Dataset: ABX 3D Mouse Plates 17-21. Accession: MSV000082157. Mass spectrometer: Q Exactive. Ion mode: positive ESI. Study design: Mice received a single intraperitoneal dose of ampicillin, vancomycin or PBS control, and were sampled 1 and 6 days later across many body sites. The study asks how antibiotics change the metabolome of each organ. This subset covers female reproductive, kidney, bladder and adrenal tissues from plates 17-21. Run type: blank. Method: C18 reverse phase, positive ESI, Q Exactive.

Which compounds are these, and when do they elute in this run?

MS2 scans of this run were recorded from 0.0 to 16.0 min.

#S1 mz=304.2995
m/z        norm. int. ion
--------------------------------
304.2995   1.000      precursor
91.0542    0.690      C7H7+
212.2374   0.287      C14H30N+ (C7H8 lost)
58.0656    0.204      C3H8N+
Call: [M]+ of C21H38N: Benzododecinium, CCCCCCCCCCCC[N+](C)(C)Cc1ccccc1, or an isomer much like it. Retention time: 10.50 min.
Ranked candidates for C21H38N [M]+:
- Benzododecinium, CCCCCCCCCCCC[N+](C)(C)Cc1ccccc1: 48%
- not listed: 52%

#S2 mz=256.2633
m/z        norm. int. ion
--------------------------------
256.2633   1.000      precursor
88.0761    0.117      C4H10NO+ (C12H24 lost)
57.0705    0.043      C4H9+ (C12H25NO lost)
102.0914   0.037      C5H12NO+ (C11H22 lost)
158.0596   0.026
142.1138   0.025
115.8405   0.024
150.1099   0.024
85.9522    0.023
69.8772    0.022
Call: Ion C16H34NO+, likely [M+H]+ of C16H33NO; structure open. Retention time: 10.76 min.
Ranked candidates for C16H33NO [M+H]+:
- 4-Dodecylmorpholine, CCCCCCCCCCCCN1CCOCC1: 36%
- Palmitamide, CCCCCCCCCCCCCCCC(N)=O: 15%
- not listed: 49%

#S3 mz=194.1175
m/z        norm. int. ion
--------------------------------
194.1175   1.000      precursor
135.0440   0.592      C8H7O2+ (C3H9N lost)
58.0655    0.179      C3H8N+ (C8H8O2 lost)
Call: Ion C11H16NO2+, likely [M+H]+ of C11H15NO2; structure open. Retention time: 8.86 min.
Ranked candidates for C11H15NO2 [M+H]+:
- 1,3-Benzodioxolylbutanamine, CCC(N)Cc1ccc2c(c1)OCO2: 25%
- 3-[[ethyl(methyl)amino]methyl]benzoic acid, CCN(C)Cc1cccc(C(=O)O)c1: 4%
- not listed: 71%

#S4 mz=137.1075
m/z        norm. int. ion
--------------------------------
137.1073   1.000      precursor
96.0808    0.056      C6H10N+ (C2H3N lost)
109.0762   0.034      C6H9N2+ (C2H4 lost)
95.0604    0.017      C5H7N2+ (C3H6 lost)
70.9421    0.014
119.0606   0.013
96.0442    0.011
125.1255   0.011
97.0759    0.010      C5H9N2+ (C3H4 lost)
56.0500    0.010      C3H6N+ (C5H7N lost)
Call: The ion is C8H13N2+. Retention time: 13.76 min.

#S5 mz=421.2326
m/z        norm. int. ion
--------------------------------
421.2324   1.000      precursor
146.9817   0.390      C2H5NaO4P+
321.1433   0.320      C12H27NaO6P+ (C6H12O lost)
221.0552   0.091      C6H15NaO5P+
203.0436   0.075      C6H13NaO4P+
141.0890   0.015
304.8547   0.014
Call: Ion C18H39NaO7P+, likely [M+Na]+ of C18H39O7P; structure open. Retention time: 10.57 min.
Ranked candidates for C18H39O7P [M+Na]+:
- Tri(butoxyethyl)phosphate, CCCCOCCOP(=O)(OCCOCCCC)OCCOCCCC: 10%
- not listed: 90%

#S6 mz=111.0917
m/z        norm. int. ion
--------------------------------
111.0917   1.000      precursor
70.0655    0.194      C4H8N+ (C2H3N lost)
88.0043    0.021
69.0451    0.015      C3H5N2+ (C3H6 lost)
87.0042    0.015
83.0605    0.010      C4H7N2+ (C2H4 lost)
97.0094    0.007
Call: The ion is C6H11N2+. Retention time: 13.82 min.

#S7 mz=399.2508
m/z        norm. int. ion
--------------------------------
199.0729   1.000      C6H16O5P+
57.0704    0.878      C4H9+
101.0961   0.520      C6H13O+
83.0857    0.363      C6H11+
55.0548    0.339      C4H7+
299.1614   0.263      C12H28O6P+ (C6H12O lost)
98.9842    0.214      H4O4P+
143.0104   0.193      C2H8O5P+
59.0496    0.083      C3H7O+
124.9998   0.076      C2H6O4P+
Call: [M+H]+ of C18H39O7P: Tri(butoxyethyl)phosphate, CCCCOCCOP(=O)(OCCOCCCC)OCCOCCCC, or an isomer much like it. Retention time: 10.55 min.
Ranked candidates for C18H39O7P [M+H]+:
- Tri(butoxyethyl)phosphate, CCCCOCCOP(=O)(OCCOCCCC)OCCOCCCC: 48%
- not listed: 52%

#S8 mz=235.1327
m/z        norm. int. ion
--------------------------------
235.1326   1.000      precursor
57.0705    0.369      C4H9+ (C10H10O3 lost)
179.0704   0.221      C10H11O3+ (C4H8 lost)
161.0594   0.108      C10H9O2+ (C4H10O lost)
193.9303   0.073
217.1231   0.072      C14H17O2+ (H2O lost)
95.0493    0.053      C6H7O+ (C8H12O2 lost)
165.1285   0.047
60.0132    0.047
72.9626    0.042
Call: The ion is C14H19O3+. Retention time: 10.42 min.

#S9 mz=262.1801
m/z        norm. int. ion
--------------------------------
262.1802   1.000      precursor
58.0657    0.250      C3H8N+
57.0705    0.083      C4H9+
189.0910   0.055      C12H13O2+ (C4H11N lost)
245.1530   0.041      C16H21O2+ (NH3 lost)
149.0594   0.024      C9H9O2+ (C7H15N lost)
220.1695   0.010
164.1065   0.009
217.1577   0.008
179.1067   0.008
Call: The ion is C16H24NO2+. Retention time: 13.80 min.

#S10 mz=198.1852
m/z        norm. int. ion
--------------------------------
91.0543    1.000      C7H7+ (C5H17NO lost)
198.1853   0.913      precursor
156.1748   0.801      C10H22N+ (C2H2O lost)
83.0858    0.501      C6H11+ (C6H13NO lost)
60.0449    0.361      C2H6NO+ (C10H18 lost)
74.0967    0.227      C4H12N+ (C8H12O lost)
69.0704    0.184      C5H9+ (C7H15NO lost)
97.1014    0.171      C7H13+ (C5H11NO lost)
55.0550    0.130      C4H7+ (C8H17NO lost)
100.0763   0.064      C5H10NO+ (C7H14 lost)
Call: Ion C12H24NO+, likely [M+H]+ of C12H23NO; structure open. Retention time: 13.81 min.

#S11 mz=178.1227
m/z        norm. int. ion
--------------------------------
178.1226   1.000      precursor
119.0492   0.647      C8H7O+ (C3H9N lost)
58.0656    0.215      C3H8N+ (C8H8O lost)
91.0542    0.182      C7H7+ (C4H9NO lost)
172.9516   0.038
155.9749   0.030
102.9482   0.023
Call: The ion is C11H16NO+. Class: Benzene and substituted derivatives. Retention time: 9.81 min.
Ranked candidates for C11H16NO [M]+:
- (3-formylphenyl)methyl-trimethylazanium, C[N+](C)(C)Cc1cccc(C=O)c1: 18%
- (2-formylphenyl)methyl-trimethylazanium, C[N+](C)(C)Cc1ccccc1C=O: 18%
- trimethyl(phenacyl)azanium, C[N+](C)(C)CC(=O)c1ccccc1: 16%
- (4-formylphenyl)methyl-trimethylazanium, C[N+](C)(C)Cc1ccc(C=O)cc1: 4%
- not listed: 44%

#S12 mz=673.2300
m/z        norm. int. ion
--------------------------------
138.0549   1.000      C7H8NO2+
168.0650   0.526      C8H10NO3+
204.0864   0.306      C8H14NO5+
290.0867   0.240      C11H16NO8+
186.0764   0.102      C8H12NO4+
197.0441   0.094      C9H9O5+
366.1386   0.094      C14H24NO10+
144.0654   0.094      C6H10NO3+
126.0547   0.092      C6H8NO2+
418.3330   0.070
Call: The ion is C25H41N2O19+. Retention time: 10.15 min.
Ranked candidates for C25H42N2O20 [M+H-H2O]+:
- beta-Neup5Gc-(2->6)-Galp-(1->4)-GlcpNAc, CC(=O)NC1C(O)OC(CO)C(OC2OC(COC3(C(=O)O)CC(O)C(NC(=O)CO)C(C(O)C(O)CO)O3)C(O)C(O)C2O)C1O: 9%
- alpha-Neup5Gc-(2->3)-Galp-(1->4)-GlcNAcp, CC(=O)NC1C(O)OC(CO)C(OC2OC(CO)C(O)C(OC3(C(=O)O)CC(O)C(NC(=O)CO)C(C(O)C(O)CO)O3)C2O)C1O: 4%
- not listed: 87%

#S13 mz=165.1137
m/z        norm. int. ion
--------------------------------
148.0870   1.000      C8H10N3+ (NH3 lost)
165.1137   0.831      precursor
107.0605   0.666      C6H7N2+ (C2H6N2 lost)
83.0606    0.481      C4H7N2+ (C4H6N2 lost)
124.0870   0.462      C6H10N3+ (C2H3N lost)
125.0821   0.243      C5H9N4+ (C3H4 lost)
142.9670   0.232
115.9641   0.119
113.9637   0.068
66.0342    0.065      C4H4N+ (C4H9N3 lost)
Call: The ion is C8H13N4+. Retention time: 13.82 min.

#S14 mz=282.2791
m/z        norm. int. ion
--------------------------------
282.2786   1.000      precursor
240.2688   0.430      C16H34N+ (C2H2O lost)
69.0704    0.290      C5H9+
97.1016    0.253      C7H13+ (C11H23NO lost)
60.0448    0.252      C2H6NO+
83.0857    0.240      C6H11+ (C12H25NO lost)
231.8998   0.239
57.0704    0.191      C4H9+
55.0548    0.167      C4H7+
241.8845   0.160
Call: The ion is C18H36NO+. Retention time: 13.85 min.
Ranked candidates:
- CCCCCCC=CCCCCCCCCNC(C)=O as [M+H]+ (in silico): 9%
- N-[(2S,3R)-3-hydroxyhexadecan-2-yl]acetamide, CCCCCCCCCCCCCC(O)C(C)NC(C)=O as [M+H-H2O]+: 3%
- not listed: 88%

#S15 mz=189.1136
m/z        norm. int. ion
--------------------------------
189.1137   1.000      precursor
148.0871   0.124      C8H10N3+ (C2H3N lost)
107.0606   0.098      C6H7N2+ (C4H6N2 lost)
172.0871   0.052      C10H10N3+ (NH3 lost)
173.0823   0.028      C9H9N4+ (CH4 lost)
149.0822   0.025      C7H9N4+ (C3H4 lost)
149.0714   0.013
108.0554   0.010      C5H6N3+ (C5H7N lost)
130.1596   0.006
Call: The ion is C10H13N4+. Retention time: 13.84 min.

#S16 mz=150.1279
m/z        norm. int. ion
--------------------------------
150.1280   1.000      precursor
91.0542    0.102      C7H7+ (C3H9N lost)
122.0964   0.073      C8H12N+ (C2H4 lost)
110.0839   0.038
133.0763   0.033
109.0766   0.022
84.0195    0.020
108.0804   0.020      C7H10N+ (C3H6 lost)
81.0408    0.019
Call: The ion is C10H16N+. Retention time: 13.72 min.
